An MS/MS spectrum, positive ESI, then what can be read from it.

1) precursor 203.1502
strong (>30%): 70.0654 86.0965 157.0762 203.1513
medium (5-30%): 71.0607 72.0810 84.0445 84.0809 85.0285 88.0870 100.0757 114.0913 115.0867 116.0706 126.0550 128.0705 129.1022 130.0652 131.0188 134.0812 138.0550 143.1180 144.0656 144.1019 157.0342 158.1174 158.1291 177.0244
C8H19N4O2+; most likely C8H18N4O2 as [M+H]+. No structure assigned. Class: Carboxylic acids and derivatives. (p = 0.93). tR 24 s.
Candidates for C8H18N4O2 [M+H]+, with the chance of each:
  Symmetric dimethylarginine, CN=C(NC)NCCCC(N)C(=O)O, p=0.11
  something else, p=0.89
Peaks:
  203.1513 precursor
  158.1291 C7H16N3O+
  144.1019 C7H14NO2+
  143.1180 C7H15N2O+
  129.1022 C6H13N2O+
  128.0705 C6H10NO2+
  116.0706 C5H10NO2+
  115.0867 C5H11N2O+
  114.0913 C6H12NO+
  100.0757 C5H10NO+
  88.0870 C3H10N3+
  86.0965 C5H12N+
  85.0285 C4H5O2+
  84.0809 C5H10N+
  84.0445 C4H6NO+
  72.0810 C4H10N+
  71.0607 C3H7N2+
  70.0654 C4H8N+

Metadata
Sample origin: Homo sapiens
Acquired on: Q Exactive
Preparation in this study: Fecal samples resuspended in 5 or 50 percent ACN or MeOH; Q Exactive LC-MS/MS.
Study design: A practice dataset for characterizing human fecal extracts. Feces were resuspended in different solvents (acetonitrile or methanol) at two concentrations (5 and 50), with solvent controls, blank injections, washes and a standard mix.
Run details: extract: 50% methanol; material: feces
Project: Fecal characterization test dataset
Accession: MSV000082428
